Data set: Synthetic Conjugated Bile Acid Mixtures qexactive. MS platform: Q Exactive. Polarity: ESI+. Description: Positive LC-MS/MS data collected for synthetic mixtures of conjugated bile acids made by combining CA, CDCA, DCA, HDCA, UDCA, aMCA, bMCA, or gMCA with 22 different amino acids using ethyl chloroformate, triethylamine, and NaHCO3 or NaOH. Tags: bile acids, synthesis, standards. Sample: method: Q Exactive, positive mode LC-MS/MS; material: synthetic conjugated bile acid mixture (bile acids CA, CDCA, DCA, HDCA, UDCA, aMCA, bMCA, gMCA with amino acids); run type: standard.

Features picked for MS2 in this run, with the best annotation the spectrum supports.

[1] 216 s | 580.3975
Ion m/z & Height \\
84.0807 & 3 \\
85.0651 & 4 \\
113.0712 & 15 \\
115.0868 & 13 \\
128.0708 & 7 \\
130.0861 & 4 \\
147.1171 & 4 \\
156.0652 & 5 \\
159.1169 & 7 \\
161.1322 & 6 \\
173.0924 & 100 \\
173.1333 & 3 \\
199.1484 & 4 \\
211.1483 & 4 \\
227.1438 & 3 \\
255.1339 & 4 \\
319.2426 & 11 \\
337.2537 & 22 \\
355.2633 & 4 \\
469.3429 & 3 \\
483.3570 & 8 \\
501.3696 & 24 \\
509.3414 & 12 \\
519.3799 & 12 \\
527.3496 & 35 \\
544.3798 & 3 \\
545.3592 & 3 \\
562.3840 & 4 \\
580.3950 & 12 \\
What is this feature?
Level 3: related to the [M+H]+ ion of Citrulline-gMCA, CC(CCC(=O)NC(CCCNC(N)=O)C(=O)O)C1CCC2C3C(O)C(O)C4CC(O)CCC4(C)C3CCC12C, with +CH2 (+14.0157 Da). 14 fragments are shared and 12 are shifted. Likely C31H53N3O7, observed as [M+H]+. Likely change: one more CH2 (methylated form or homolog). The formula is firmer than the structure.
Fragment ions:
- 580.3950 C31H54N3O7+ (precursor)
- 562.3840 C31H52N3O6+
- 545.3592 C31H49N2O6+
- 527.3496 C31H47N2O5+
- 519.3799 C30H51N2O5+
- 501.3696 C30H49N2O4+
- 483.3570 C30H47N2O3+
- 469.3429 C29H45N2O3+
- 355.2633 C24H35O2+
- 255.1339 C12H19N2O4+
- 227.1438 C16H19O+
- 211.1483 C16H19+
- 199.1484 C15H19+
- 173.1333 C13H17+
- 173.0924 C7H13N2O3+
- 161.1322 C12H17+
- 159.1169 C12H15+
- 147.1171 C11H15+
- 130.0861 C6H12NO2+
- 128.0708 C6H10NO2+
- 115.0868 C5H11N2O+
- 113.0712 C5H9N2O+
- 85.0651 C5H9O+

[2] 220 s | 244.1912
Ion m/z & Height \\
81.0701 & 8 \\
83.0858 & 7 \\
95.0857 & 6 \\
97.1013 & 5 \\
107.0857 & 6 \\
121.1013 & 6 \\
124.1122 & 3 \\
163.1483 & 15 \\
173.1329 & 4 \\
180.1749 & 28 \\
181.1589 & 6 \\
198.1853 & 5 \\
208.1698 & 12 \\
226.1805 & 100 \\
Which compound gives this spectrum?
C13H26NO3+; most likely C13H25NO3 as [M+H]+. No structure assigned.
Candidates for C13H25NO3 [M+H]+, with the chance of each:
- 13-amino-13-oxotridecanoic acid, NC(=O)CCCCCCCCCCCC(=O)O (in silico): 21%
- not listed: 79%
Fragment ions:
- 226.1805 C13H24NO2+
- 208.1698 C13H22NO+
- 198.1853 C12H24NO+
- 181.1589 C12H21O+
- 180.1749 C12H22N+
- 173.1329 C13H17+
- 163.1483 C12H19+
- 121.1013 C9H13+
- 107.0857 C8H11+
- 97.1013 C7H13+
- 95.0857 C7H11+
- 83.0858 C6H11+
- 81.0701 C6H9+

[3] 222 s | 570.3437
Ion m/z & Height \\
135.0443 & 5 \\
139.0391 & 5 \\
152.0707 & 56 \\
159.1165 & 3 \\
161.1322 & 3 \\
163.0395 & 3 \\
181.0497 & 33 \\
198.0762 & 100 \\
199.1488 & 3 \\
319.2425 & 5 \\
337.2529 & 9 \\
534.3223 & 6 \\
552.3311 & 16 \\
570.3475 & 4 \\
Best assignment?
C33H48NO7+; most likely C33H47NO7 as [M+H]+. No structure assigned.
Candidates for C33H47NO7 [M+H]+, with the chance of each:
- CC(CCC(=O)NC(Cc1ccc(O)c(O)c1)C(=O)O)C1CCC2C3C(=O)CC4CC(O)CCC4(C)C3CCC12C (in silico): 20%
- not listed: 80%
Fragment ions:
- 570.3475 C33H48NO7+ (precursor)
- 552.3311 C33H46NO6+
- 534.3223 C33H44NO5+
- 337.2529 C24H33O+
- 319.2425 C24H31+
- 198.0762 C9H12NO4+
- 181.0497 C9H9O4+
- 152.0707 C8H10NO2+
- 139.0391 C7H7O3+
- 135.0443 C8H7O2+
